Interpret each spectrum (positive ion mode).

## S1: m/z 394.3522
53.9867	4
57.0708	39	C4H9+
59.0498	5	C3H7O+
71.0863	36	C5H11+
85.1018	19	C6H13+
89.0603	100
92.0106	11
92.0155	4
107.0709	8	C4H11O3+
133.0859	37
150.9859	8
151.0966	9	C6H15O4+
169.8409	4
177.1127	6
195.1225	68	C8H19O5+
214.0658	4
244.8220	4
377.3246	42
-> Likely formula C21H44O5 ([M+NH4]+, ion C21H48NO5+). Likely class: Organooxygen compounds. It comes off at 40.5 min.
Candidates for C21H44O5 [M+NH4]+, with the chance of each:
- 0.30 2-[2-[2-(2-tridecoxyethoxy)ethoxy]ethoxy]ethanol, CCCCCCCCCCCCCOCCOCCOCCOCCO
- 0.05 2-[2-[2-[2-(11-methyldodecoxy)ethoxy]ethoxy]ethoxy]ethanol, CC(C)CCCCCCCCCCOCCOCCOCCOCCO
- 0.65 none of these

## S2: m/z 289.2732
57.0344	11	C3H5O+
57.0708	100	C4H9+
71.0863	74	C5H11+
75.0447	8	C3H7O2+
85.1019	37	C6H13+
89.0603	34
92.0136	5
107.0706	28	C4H11O3+
149.0231	6
-> Likely formula C17H36O3 ([M+H]+, ion C17H37O3+). Likely class: Glycerolipids. It comes off at 40.5 min.
Candidates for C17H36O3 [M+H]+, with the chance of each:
- 0.10 2-methoxy-3-tridecoxypropan-1-ol, CCCCCCCCCCCCCOCC(CO)OC
- 0.04 2-(2-tridecoxyethoxy)ethanol, CCCCCCCCCCCCCOCCOCCO
- 0.86 none of these

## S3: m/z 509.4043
53.0032	2
57.0708	38	C4H9+
69.0706	4
71.0863	32	C5H11+
73.0655	5	C4H9O+
83.0861	3
85.1017	20	C6H13+
87.0446	4
89.0603	100
107.0708	4
117.0912	3
133.0859	33
177.1118	13
239.1490	2
271.2630	5	C17H35O2+
315.2890	4
327.2003	8
509.4046	15	C27H57O8+ precursor
-> Likely formula C27H56O8 ([M+H]+, ion C27H57O8+). Likely class: Organooxygen compounds. It comes off at 40.7 min.
Candidates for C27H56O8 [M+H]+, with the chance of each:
- 0.30 CCCCCCCCCCCCCOCCOCCOCCOCCOCCOCCOCCO
- 0.10 CC(C)CCCCCCCCCCOCCOCCOCCOCCOCCOCCOCCO
- 0.60 none of these

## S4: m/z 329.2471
67.0550	10	C5H7+
81.0703	21	C6H9+
91.0547	9	C7H7+
92.0115	15
93.0704	13	C7H9+
95.0860	15	C7H11+
107.0859	16	C8H11+
109.1014	13	C8H13+
119.0857	17	C9H11+
121.1014	13	C9H13+
131.0855	12	C10H11+
133.1012	15	C10H13+
147.1166	10	C11H15+
161.1323	11	C12H17+
175.1483	10	C13H19+
201.1643	10	C15H21+
311.2361	12
329.2469	100	C22H33O2+ precursor
-> The ion is C22H33O2+. Likely class: Fatty Acyls. It comes off at 40.8 min.

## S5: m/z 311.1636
57.0706	3
68.9978	2
135.0440	65	C8H7O2+ methylenedioxybenzyl or methoxybenzoyl
161.0959	100	C11H13O+
177.0548	11	C10H9O3+
237.0889	2
255.1018	3
311.1634	70	C20H23O3+ precursor
-> Avobenzone, COc1ccc(C(=O)CC(=O)c2ccc(C(C)(C)C)cc2)cc1; C20H22O3, [M+H]+. No standard was run. It comes off at 40.8 min.
Candidates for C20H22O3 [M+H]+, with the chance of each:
- 0.97 Avobenzone, COc1ccc(C(=O)CC(=O)c2ccc(C(C)(C)C)cc2)cc1
- 0.03 none of these

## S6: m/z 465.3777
57.0708	40	C4H9+
69.0706	4
71.0863	35	C5H11+
73.0656	6	C4H9O+
85.1018	20	C6H13+
87.0445	3
89.0603	100
97.1017	2
107.0707	6	C4H11O3+
133.0859	39
177.1119	10
271.2630	4	C17H35O2+
283.1739	10
465.3778	19	C25H53O7+ precursor
-> Likely formula C25H52O7 ([M+H]+, ion C25H53O7+). Likely class: Organooxygen compounds. It comes off at 40.9 min.
Candidates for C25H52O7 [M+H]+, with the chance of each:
- 0.30 CCCCCCCCCCCCCOCCOCCOCCOCCOCCOCCO
- 0.12 CC(C)CCCCCCCCCCOCCOCCOCCOCCOCCOCCO
- 0.58 none of these

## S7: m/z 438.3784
57.0708	31	C4H9+
69.0708	4
71.0863	30	C5H11+
73.0656	4
85.1018	18	C6H13+
87.0448	2
89.0602	100
97.1016	2
99.1173	2
107.0706	5	C4H11O3+
133.0859	37
151.0963	3
177.1122	6
239.1486	11
271.2632	3
421.3515	81
438.3778	5	C23H52NO6+ precursor
-> Likely formula C23H48O6 ([M+NH4]+, ion C23H52NO6+). Likely class: Organooxygen compounds. It comes off at 40.9 min.
Candidates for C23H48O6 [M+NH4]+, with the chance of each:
- 0.30 2-[2-[2-[2-(2-tridecoxyethoxy)ethoxy]ethoxy]ethoxy]ethanol, CCCCCCCCCCCCCOCCOCCOCCOCCOCCO
- 0.70 none of these

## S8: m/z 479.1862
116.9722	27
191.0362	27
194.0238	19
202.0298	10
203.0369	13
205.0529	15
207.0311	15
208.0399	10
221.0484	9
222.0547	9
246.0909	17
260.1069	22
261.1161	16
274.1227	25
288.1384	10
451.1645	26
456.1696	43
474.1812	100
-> Unknown. It comes off at 40.9 min.

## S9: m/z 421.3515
57.0708	40	C4H9+
69.0708	3
71.0863	31	C5H11+
73.0656	5	C4H9O+
85.1018	21	C6H13+
89.0602	100
97.1017	3
107.0706	5	C4H11O3+
133.0859	35
151.0963	3
177.1120	8
239.1484	14
271.2632	3
315.2899	2
421.3517	32	C23H49O6+ precursor
-> Likely formula C23H48O6 ([M+H]+, ion C23H49O6+). It comes off at 40.9 min.
Candidates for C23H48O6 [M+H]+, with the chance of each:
- 0.48 2-[2-[2-[2-(2-tridecoxyethoxy)ethoxy]ethoxy]ethoxy]ethanol, CCCCCCCCCCCCCOCCOCCOCCOCCOCCO
- 0.52 none of these

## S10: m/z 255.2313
55.0552	51	C4H7+
57.0708	82	C4H9+
69.0707	100	C5H9+
71.0863	63	C5H11+
81.0706	55	C6H9+
83.0862	94	C6H11+
85.1018	30	C6H13+
93.0704	33	C7H9+
95.0860	48	C7H11+
97.0652	34	C6H9O+
97.1017	66	C7H13+
107.0858	38	C8H11+
109.1014	31	C8H13+
121.1014	41	C9H13+
135.1168	54	C10H15+
149.1324	46
219.2105	68	C16H27+
237.2211	42	C16H29O+
-> The ion is C16H31O2+. Likely class: Fatty Acyls. It comes off at 41.0 min.

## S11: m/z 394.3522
57.0708	33	C4H9+
69.0708	3
71.0863	30	C5H11+
73.0656	3
83.0862	2
85.1018	19	C6H13+
89.0602	100
97.1014	3
99.1172	2
107.0707	7	C4H11O3+
133.0859	32
151.0963	5	C6H15O4+
177.1118	7
195.1225	23	C8H19O5+
377.3255	89
-> Likely formula C21H44O5 ([M+NH4]+, ion C21H48NO5+). Likely class: Organooxygen compounds. It comes off at 41.0 min.
Candidates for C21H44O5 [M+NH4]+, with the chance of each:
- 0.30 2-[2-[2-(2-tridecoxyethoxy)ethoxy]ethoxy]ethanol, CCCCCCCCCCCCCOCCOCCOCCOCCO
- 0.05 2-[2-[2-[2-(11-methyldodecoxy)ethoxy]ethoxy]ethoxy]ethanol, CC(C)CCCCCCCCCCOCCOCCOCCOCCO
- 0.65 none of these

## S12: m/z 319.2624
67.0550	11	C5H7+
69.0343	7	C4H5O+
79.0548	9	C6H7+
81.0704	14	C6H9+
87.0446	20	C4H7O2+
91.0548	10	C7H7+
93.0703	12	C7H9+
95.0496	27	C6H7O+
95.0860	18	C7H11+
105.0702	7	C8H9+
107.0853	6	C8H11+
109.1016	7	C8H13+
113.0599	100	C6H9O2+
121.1013	6	C9H13+
131.0857	6	C10H11+
159.1170	8	C12H15+
247.0831	6
319.2619	15	C21H35O2+ precursor
-> The ion is C21H35O2+. It comes off at 41.2 min.

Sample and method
Instrument: Q Exactive
Material: sewage sludge
Method: iterative inclusion list acquisition
Project: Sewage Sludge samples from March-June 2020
